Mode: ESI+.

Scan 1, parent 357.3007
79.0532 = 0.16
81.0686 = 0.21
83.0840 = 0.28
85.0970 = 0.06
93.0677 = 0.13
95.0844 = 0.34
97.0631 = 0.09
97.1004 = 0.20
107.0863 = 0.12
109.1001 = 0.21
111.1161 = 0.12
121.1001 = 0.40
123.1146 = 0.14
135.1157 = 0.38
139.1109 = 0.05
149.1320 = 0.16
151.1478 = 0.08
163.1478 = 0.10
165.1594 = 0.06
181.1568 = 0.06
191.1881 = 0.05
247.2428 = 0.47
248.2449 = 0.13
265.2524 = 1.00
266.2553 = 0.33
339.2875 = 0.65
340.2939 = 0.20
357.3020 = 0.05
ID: Lipid MG 18:1 (C21H40O4, [M+H]+), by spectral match. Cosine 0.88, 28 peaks. RT = 6.5 min.
Assigned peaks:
  79.0532: C6H7+
  81.0686: C6H9+
  95.0844: C7H11+
  97.1004: C7H13+
  109.1001: C8H13+
  111.1161: C8H15+
  121.1001: C9H13+
  135.1157: C10H15+
  139.1109: C9H15O+
  149.1320: C11H17+
  151.1478: C11H19+
  163.1478: C12H19+
  265.2524: C18H33O+ (C3H8O3 lost)
  339.2875: C21H39O3+ (H2O lost)
  357.3020: C21H41O4+ (precursor)

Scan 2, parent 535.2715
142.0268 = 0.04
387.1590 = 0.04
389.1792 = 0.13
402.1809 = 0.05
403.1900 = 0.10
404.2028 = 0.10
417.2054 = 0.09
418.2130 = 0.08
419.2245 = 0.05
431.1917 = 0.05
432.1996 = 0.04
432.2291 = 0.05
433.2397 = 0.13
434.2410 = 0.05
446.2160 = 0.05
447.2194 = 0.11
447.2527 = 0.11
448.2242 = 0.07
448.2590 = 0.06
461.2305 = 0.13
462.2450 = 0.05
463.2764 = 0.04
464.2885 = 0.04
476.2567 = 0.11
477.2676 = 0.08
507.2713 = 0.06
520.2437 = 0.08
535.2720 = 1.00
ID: No confident match or formula. RT = 6.8 min

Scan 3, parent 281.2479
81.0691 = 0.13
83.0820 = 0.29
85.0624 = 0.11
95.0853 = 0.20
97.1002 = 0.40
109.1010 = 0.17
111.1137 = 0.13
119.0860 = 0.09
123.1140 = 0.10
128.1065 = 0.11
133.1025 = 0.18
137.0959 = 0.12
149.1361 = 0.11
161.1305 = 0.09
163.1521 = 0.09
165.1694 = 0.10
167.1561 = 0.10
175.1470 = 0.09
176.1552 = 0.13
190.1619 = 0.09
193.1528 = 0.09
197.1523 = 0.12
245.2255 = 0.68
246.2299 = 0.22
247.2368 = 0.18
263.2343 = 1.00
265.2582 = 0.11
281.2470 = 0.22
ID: Ion formula C18H33O2+; adduct and structure open. Confidence 1.00. RT = 6.7 min.
Assigned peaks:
  81.0691: C6H9+
  95.0853: C7H11+
  97.1002: C7H13+
  109.1010: C8H13+
  137.0959: C9H13O+
  176.1552: C13H20+•
  197.1523: C12H21O2+ (C6H12 lost)
  245.2255: C18H29+ (2 H2O lost)
  263.2343: C18H31O+ (H2O lost)
  281.2470: C18H33O2+ (precursor)

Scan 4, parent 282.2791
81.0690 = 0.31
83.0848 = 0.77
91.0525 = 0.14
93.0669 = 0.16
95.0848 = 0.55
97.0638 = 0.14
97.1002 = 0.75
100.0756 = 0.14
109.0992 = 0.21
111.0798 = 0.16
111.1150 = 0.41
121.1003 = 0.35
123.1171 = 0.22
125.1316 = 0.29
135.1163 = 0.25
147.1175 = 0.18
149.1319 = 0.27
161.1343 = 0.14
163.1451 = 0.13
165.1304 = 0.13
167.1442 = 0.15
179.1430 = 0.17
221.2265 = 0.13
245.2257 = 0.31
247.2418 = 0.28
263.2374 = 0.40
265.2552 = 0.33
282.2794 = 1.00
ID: Ion formula C18H36NO+; adduct and structure open. Confidence 0.99. RT = 6.5 min.
Assigned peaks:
  81.0690: C6H9+
  83.0848: C6H11+
  95.0848: C7H11+
  97.0638: C6H9O+
  97.1002: C7H13+
  100.0756: C5H10NO+
  111.0798: C7H11O+
  121.1003: C9H13+
  123.1171: C9H15+
  125.1316: C9H17+
  135.1163: C10H15+
  149.1319: C11H17+
  221.2265: C16H29+ (C2H7NO lost)
  247.2418: C18H31+ (H2O + NH3 lost)
  282.2794: C18H36NO+ (precursor)

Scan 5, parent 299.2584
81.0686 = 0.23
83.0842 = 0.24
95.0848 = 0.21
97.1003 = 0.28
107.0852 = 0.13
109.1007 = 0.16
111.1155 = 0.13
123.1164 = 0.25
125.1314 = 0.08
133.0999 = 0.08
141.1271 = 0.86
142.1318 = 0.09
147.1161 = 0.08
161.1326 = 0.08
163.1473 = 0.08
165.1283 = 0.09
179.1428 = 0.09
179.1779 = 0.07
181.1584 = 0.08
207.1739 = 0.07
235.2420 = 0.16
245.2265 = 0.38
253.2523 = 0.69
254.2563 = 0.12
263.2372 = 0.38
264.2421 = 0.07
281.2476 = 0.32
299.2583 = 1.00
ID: Ion formula C18H35O3+; adduct and structure open. Class: Fatty Acyls. Confidence 1.00. RT = 5.7 min.
Assigned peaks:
  81.0686: C6H9+
  83.0842: C6H11+
  95.0848: C7H11+
  97.1003: C7H13+
  107.0852: C8H11+
  109.1007: C8H13+
  111.1155: C8H15+
  123.1164: C9H15+
  125.1314: C9H17+
  133.0999: C10H13+
  141.1271: C9H17O+
  147.1161: C11H15+
  161.1326: C12H17+
  163.1473: C12H19+
  179.1779: C13H23+
  181.1584: C12H21O+
  235.2420: C17H31+ (CH2O2 + H2O lost)
  245.2265: C18H29+ (3 H2O lost)
  253.2523: C17H33O+ (CH2O2 lost)
  263.2372: C18H31O+ (2 H2O lost)
  281.2476: C18H33O2+ (H2O lost)
  299.2583: C18H35O3+ (precursor)

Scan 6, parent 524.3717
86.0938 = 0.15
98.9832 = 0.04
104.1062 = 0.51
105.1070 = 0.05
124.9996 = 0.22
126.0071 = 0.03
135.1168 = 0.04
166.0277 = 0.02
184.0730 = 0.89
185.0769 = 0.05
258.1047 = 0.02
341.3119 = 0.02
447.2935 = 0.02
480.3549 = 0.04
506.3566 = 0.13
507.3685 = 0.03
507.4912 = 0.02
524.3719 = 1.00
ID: lysophosphatidylcholine; LPC 18:0; C26H54NO7P; [M+H]+. RT = 5.6 min.
Assigned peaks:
  98.9832: H4O4P+
  104.1062: C5H14NO+
  124.9996: C2H6O4P+
  135.1168: C10H15+
  184.0730: C5H15NO4P+
  506.3566: C26H53NO6P+ (H2O lost)
  524.3719: C26H55NO7P+ (precursor)

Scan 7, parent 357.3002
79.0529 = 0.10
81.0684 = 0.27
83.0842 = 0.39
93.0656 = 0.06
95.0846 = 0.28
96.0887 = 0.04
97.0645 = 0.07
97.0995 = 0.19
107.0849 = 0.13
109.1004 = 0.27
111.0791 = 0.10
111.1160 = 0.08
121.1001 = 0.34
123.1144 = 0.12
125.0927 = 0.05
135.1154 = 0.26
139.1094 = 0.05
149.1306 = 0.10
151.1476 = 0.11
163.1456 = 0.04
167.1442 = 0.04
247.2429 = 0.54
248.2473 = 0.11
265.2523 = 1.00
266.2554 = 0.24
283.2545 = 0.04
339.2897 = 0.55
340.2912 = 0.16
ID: MG 18:1, C21H40O4, [M+H]+ (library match). Compound class: monoacylglycerol. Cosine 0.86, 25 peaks. RT = 6.5 min.
Assigned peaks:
  79.0529: C6H7+
  83.0842: C6H11+
  95.0846: C7H11+
  97.0645: C6H9O+
  107.0849: C8H11+
  109.1004: C8H13+
  111.0791: C7H11O+
  111.1160: C8H15+
  121.1001: C9H13+
  135.1154: C10H15+
  151.1476: C11H19+
  265.2523: C18H33O+ (C3H8O3 lost)
  339.2897: C21H39O3+ (H2O lost)

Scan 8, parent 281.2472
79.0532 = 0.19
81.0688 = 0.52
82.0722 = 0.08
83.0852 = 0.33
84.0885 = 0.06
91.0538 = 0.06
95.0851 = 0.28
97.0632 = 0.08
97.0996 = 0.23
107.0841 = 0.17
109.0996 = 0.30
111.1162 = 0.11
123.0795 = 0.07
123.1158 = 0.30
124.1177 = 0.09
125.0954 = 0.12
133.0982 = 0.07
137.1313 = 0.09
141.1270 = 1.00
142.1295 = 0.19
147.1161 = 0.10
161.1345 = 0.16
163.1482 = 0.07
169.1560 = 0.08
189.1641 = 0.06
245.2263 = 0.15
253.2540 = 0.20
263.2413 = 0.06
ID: Ion formula C18H33O2+; adduct and structure open. Confidence 1.00. RT = 5.7 min.
Assigned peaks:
  79.0532: C6H7+
  81.0688: C6H9+
  83.0852: C6H11+
  91.0538: C7H7+
  95.0851: C7H11+
  107.0841: C8H11+
  109.0996: C8H13+
  111.1162: C8H15+
  123.0795: C8H11O+
  123.1158: C9H15+
  125.0954: C8H13O+
  137.1313: C10H17+
  141.1270: C9H17O+
  147.1161: C11H15+
  163.1482: C12H19+
  245.2263: C18H29+ (2 H2O lost)

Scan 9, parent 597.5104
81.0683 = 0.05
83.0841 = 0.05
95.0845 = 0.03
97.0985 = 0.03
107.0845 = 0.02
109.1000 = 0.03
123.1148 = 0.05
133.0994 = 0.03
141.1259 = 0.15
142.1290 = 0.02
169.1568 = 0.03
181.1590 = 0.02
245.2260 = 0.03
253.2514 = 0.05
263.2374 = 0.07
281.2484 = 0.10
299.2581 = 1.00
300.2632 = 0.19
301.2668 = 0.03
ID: Ion formula C36H69O6+; adduct and structure open. Class: Fatty Acyls. Confidence 1.00. RT = 5.7 min.
Assigned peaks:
  141.1259: C9H17O+
  253.2514: C17H33O+
  299.2581: C18H35O3+

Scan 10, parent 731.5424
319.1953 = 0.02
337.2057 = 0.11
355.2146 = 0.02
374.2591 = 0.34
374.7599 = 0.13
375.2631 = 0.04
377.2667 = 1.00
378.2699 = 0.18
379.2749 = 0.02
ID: Ion formula C42H76NaO8+; adduct and structure open. Confidence 0.99. RT = 6.0 min.
Assigned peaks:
  374.2591: C27H34O+•

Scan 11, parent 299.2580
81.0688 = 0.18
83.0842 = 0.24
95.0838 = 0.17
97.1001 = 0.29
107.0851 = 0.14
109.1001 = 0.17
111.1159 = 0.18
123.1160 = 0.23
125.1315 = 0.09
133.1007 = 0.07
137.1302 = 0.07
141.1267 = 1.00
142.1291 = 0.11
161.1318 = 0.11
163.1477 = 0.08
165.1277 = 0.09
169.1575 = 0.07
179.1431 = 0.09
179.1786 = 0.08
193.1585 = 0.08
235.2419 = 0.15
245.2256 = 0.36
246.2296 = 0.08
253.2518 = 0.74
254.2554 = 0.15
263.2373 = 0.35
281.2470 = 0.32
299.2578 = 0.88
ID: Ion formula C18H35O3+; adduct and structure open. Class: Fatty Acyls. Confidence 1.00. RT = 5.7 min.
Assigned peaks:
  81.0688: C6H9+
  83.0842: C6H11+
  97.1001: C7H13+
  107.0851: C8H11+
  109.1001: C8H13+
  111.1159: C8H15+
  123.1160: C9H15+
  125.1315: C9H17+
  133.1007: C10H13+
  141.1267: C9H17O+
  161.1318: C12H17+
  163.1477: C12H19+
  169.1575: C11H21O+
  179.1786: C13H23+
  235.2419: C17H31+ (CH2O2 + H2O lost)
  245.2256: C18H29+ (3 H2O lost)
  253.2518: C17H33O+ (CH2O2 lost)
  281.2470: C18H33O2+ (H2O lost)
  299.2578: C18H35O3+ (precursor)

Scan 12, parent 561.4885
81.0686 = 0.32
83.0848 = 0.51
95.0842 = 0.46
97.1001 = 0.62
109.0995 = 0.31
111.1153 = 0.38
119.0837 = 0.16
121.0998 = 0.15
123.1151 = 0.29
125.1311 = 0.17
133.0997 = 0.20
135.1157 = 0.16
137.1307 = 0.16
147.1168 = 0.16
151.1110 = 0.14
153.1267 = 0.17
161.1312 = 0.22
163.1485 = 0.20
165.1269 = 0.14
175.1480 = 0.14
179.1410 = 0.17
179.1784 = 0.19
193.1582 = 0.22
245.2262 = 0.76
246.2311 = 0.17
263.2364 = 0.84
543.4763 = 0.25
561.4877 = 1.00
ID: Ion formula C36H65O4+; adduct and structure open. Class: Fatty Acyls. Confidence 1.00. RT = 6.5 min.
Assigned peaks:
  81.0686: C6H9+
  83.0848: C6H11+
  95.0842: C7H11+
  97.1001: C7H13+
  111.1153: C8H15+
  121.0998: C9H13+
  125.1311: C9H17+
  133.0997: C10H13+
  135.1157: C10H15+
  147.1168: C11H15+
  151.1110: C10H15O+
  153.1267: C10H17O+
  161.1312: C12H17+
  165.1269: C11H17O+
  175.1480: C13H19+
  179.1784: C13H23+
  193.1582: C13H21O+
  245.2262: C18H29+
  263.2364: C18H31O+
  543.4763: C36H63O3+ (H2O lost)
  561.4877: C36H65O4+ (precursor)

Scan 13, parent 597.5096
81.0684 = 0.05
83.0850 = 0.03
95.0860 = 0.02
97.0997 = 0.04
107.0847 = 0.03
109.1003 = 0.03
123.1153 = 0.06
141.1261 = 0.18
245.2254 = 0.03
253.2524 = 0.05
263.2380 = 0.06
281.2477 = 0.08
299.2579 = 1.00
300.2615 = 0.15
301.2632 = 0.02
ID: Ion formula C36H69O6+; adduct and structure open. Class: Fatty Acyls. Confidence 1.00. RT = 5.7 min.
Assigned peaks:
  97.0997: C7H13+
  123.1153: C9H15+
  141.1261: C9H17O+
  253.2524: C17H33O+
  281.2477: C18H33O2+
  299.2579: C18H35O3+

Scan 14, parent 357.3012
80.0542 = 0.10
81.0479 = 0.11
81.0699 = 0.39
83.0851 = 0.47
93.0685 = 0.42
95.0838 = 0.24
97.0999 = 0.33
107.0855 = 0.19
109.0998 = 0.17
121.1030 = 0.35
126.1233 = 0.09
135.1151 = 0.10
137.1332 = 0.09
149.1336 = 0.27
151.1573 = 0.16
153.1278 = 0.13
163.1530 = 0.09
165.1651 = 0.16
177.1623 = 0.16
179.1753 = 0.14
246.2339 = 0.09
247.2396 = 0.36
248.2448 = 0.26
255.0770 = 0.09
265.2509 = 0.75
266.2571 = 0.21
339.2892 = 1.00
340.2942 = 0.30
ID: Ion formula C21H41O4+; adduct and structure open. Confidence 0.97. RT = 6.4 min.
Assigned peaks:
  81.0699: C6H9+
  83.0851: C6H11+
  93.0685: C7H9+
  97.0999: C7H13+
  107.0855: C8H11+
  109.0998: C8H13+
  177.1623: C13H21+
  247.2396: C18H31+
  265.2509: C18H33O+ (C3H8O3 lost)
  339.2892: C21H39O3+ (H2O lost)

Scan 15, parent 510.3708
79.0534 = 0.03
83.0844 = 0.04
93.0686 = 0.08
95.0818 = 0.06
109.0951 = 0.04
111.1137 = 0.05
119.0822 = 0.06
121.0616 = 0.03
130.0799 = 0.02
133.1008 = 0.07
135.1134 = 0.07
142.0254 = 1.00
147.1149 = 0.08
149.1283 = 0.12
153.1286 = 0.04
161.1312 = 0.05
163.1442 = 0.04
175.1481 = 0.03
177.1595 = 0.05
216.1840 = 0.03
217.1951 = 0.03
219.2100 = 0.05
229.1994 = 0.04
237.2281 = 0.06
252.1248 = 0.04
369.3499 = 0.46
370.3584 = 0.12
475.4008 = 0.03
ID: C29H52NO4P, [M+H]+: C1CC2C3CC=C4CC(OP(=O)(O)OCCN)CCC4(C)C3CCC2(C)C1C(C)CCCC(C)C or an isomer (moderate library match). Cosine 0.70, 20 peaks. RT = 6.3 min.
Assigned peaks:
  79.0534: C6H7+
  83.0844: C6H11+
  93.0686: C7H9+
  133.1008: C10H13+
  142.0254: C2H9NO4P+
  161.1312: C12H17+
  175.1481: C13H19+
  217.1951: C16H25+
  219.2100: C16H27+
  369.3499: C27H45+

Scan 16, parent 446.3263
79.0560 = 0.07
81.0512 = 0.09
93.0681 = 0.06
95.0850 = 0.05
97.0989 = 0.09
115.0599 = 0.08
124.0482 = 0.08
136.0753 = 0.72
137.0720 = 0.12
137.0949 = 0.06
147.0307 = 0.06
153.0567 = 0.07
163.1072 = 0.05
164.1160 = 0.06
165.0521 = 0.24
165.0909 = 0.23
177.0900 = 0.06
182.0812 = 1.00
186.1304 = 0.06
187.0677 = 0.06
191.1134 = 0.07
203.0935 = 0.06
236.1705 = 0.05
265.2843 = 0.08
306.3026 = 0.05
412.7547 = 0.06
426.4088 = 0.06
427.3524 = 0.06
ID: Ion formula C27H44NO4+; adduct and structure open. Class: Carboxylic acids and derivatives. Confidence 1.00. RT = 6.1 min.
Assigned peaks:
  95.0850: C7H11+
  136.0753: C8H10NO+
  137.0949: C9H13O+
  165.0909: C10H13O2+
  177.0900: C11H13O2+
  182.0812: C9H12NO3+

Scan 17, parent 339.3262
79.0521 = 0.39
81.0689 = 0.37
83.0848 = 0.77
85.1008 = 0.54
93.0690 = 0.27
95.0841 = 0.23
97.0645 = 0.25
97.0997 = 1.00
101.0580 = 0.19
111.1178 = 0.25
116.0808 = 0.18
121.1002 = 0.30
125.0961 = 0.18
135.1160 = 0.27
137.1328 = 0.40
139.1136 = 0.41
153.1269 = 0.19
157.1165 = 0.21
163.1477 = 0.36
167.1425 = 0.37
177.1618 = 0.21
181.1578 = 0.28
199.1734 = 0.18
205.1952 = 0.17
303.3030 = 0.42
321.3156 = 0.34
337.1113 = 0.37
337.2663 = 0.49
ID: Ion formula C22H43O2+; adduct and structure open. Confidence 0.99. RT = 6.8 min.
Assigned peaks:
  81.0689: C6H9+
  83.0848: C6H11+
  85.1008: C6H13+
  93.0690: C7H9+
  95.0841: C7H11+
  97.0645: C6H9O+
  97.0997: C7H13+
  121.1002: C9H13+
  125.0961: C8H13O+
  135.1160: C10H15+
  153.1269: C10H17O+
  163.1477: C12H19+
  167.1425: C11H19O+
  177.1618: C13H21+
  181.1578: C12H21O+
  303.3030: C22H39+ (2 H2O lost)

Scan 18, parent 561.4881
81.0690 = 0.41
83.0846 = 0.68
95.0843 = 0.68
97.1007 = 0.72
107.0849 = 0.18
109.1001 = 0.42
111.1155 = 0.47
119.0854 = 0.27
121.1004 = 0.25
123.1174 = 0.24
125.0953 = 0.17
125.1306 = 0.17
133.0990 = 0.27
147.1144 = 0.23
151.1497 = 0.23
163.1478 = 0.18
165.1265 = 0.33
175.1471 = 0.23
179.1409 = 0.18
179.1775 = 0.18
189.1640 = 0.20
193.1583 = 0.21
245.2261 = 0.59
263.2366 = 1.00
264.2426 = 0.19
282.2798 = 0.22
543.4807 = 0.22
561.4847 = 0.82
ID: Ion formula C36H65O4+; adduct and structure open. Confidence 1.00. RT = 6.5 min.
Assigned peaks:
  81.0690: C6H9+
  83.0846: C6H11+
  95.0843: C7H11+
  97.1007: C7H13+
  107.0849: C8H11+
  109.1001: C8H13+
  111.1155: C8H15+
  119.0854: C9H11+
  121.1004: C9H13+
  125.0953: C8H13O+
  163.1478: C12H19+
  165.1265: C11H17O+
  175.1471: C13H19+
  179.1775: C13H23+
  189.1640: C14H21+
  193.1583: C13H21O+
  245.2261: C18H29+
  263.2366: C18H31O+
  561.4847: C36H65O4+ (precursor)

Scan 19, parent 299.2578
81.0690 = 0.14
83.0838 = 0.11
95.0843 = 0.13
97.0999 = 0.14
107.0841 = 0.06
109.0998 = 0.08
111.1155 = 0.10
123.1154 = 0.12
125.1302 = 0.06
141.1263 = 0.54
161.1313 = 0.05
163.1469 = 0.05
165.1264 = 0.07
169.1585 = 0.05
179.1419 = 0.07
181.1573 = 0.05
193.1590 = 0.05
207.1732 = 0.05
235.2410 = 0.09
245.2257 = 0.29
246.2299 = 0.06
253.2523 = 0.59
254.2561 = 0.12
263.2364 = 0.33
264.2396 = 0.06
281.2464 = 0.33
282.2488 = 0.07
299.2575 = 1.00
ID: Ion formula C18H35O3+; adduct and structure open. Class: Fatty Acyls. Confidence 1.00. RT = 5.7 min.
Assigned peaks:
  81.0690: C6H9+
  95.0843: C7H11+
  97.0999: C7H13+
  107.0841: C8H11+
  109.0998: C8H13+
  111.1155: C8H15+
  123.1154: C9H15+
  141.1263: C9H17O+
  161.1313: C12H17+
  163.1469: C12H19+
  169.1585: C11H21O+
  181.1573: C12H21O+
  235.2410: C17H31+ (CH2O2 + H2O lost)
  245.2257: C18H29+ (3 H2O lost)
  253.2523: C17H33O+ (CH2O2 lost)
  263.2364: C18H31O+ (2 H2O lost)
  281.2464: C18H33O2+ (H2O lost)
  299.2575: C18H35O3+ (precursor)

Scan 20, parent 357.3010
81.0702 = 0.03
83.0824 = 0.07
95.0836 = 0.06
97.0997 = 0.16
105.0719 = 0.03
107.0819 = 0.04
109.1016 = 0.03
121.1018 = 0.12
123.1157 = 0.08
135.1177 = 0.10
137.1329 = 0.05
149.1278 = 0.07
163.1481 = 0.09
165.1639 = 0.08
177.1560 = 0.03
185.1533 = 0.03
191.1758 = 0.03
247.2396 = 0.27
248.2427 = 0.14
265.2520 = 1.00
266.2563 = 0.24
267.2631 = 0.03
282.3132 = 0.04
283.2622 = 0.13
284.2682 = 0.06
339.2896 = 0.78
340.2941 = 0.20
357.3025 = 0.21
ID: Level 3: C21H40O4 | [M+H]+ | MG 18:1 or isomer. Double-bond position and branching are not determined. Belongs to monoacylglycerol. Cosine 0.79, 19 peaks. RT = 6.4 min.
Assigned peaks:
  81.0702: C6H9+
  97.0997: C7H13+
  109.1016: C8H13+
  123.1157: C9H15+
  163.1481: C12H19+
  165.1639: C12H21+
  247.2396: C18H31+
  265.2520: C18H33O+ (C3H8O3 lost)
  283.2622: C18H35O2+ (C3H6O2 lost)
  339.2896: C21H39O3+ (H2O lost)
  357.3025: C21H41O4+ (precursor)

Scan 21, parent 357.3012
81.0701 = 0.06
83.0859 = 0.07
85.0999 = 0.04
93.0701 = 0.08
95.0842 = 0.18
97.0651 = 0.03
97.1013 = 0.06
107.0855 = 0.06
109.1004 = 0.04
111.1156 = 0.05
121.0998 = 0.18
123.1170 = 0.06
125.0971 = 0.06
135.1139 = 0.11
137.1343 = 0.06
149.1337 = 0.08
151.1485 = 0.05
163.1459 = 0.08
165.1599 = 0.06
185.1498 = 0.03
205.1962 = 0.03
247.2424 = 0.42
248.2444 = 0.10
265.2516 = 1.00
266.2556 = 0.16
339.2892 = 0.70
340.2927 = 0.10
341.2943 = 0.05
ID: MG 18:1, C21H40O4, [M+H]+ (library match). Double-bond position and branching are not determined. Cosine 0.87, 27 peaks. RT = 6.4 min.
Assigned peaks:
  81.0701: C6H9+
  83.0859: C6H11+
  85.0999: C6H13+
  93.0701: C7H9+
  95.0842: C7H11+
  97.0651: C6H9O+
  97.1013: C7H13+
  107.0855: C8H11+
  109.1004: C8H13+
  111.1156: C8H15+
  121.0998: C9H13+
  123.1170: C9H15+
  265.2516: C18H33O+ (C3H8O3 lost)
  339.2892: C21H39O3+ (H2O lost)

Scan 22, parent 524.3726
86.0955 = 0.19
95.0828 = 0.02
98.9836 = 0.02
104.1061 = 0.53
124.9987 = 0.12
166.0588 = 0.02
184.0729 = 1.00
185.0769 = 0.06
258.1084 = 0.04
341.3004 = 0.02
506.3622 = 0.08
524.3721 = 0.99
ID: LPC 18:0, C26H54NO7P, [M+H]+; lysophosphatidylcholine by its class-specific fragments. RT = 5.5 min.
Assigned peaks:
  86.0955: C5H12N+
  104.1061: C5H14NO+
  124.9987: C2H6O4P+
  184.0729: C5H15NO4P+
  524.3721: C26H55NO7P+ (precursor)

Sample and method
Sample origin: Homo sapiens
Mass spectrometer: maXis
Sample: clinical group: healthy; extract: methanol-water (1:1); material: feces; method: reverse phase C18, ESI positive, maXis II
Project: twin study
Keywords: fecal, NAFLD, twins
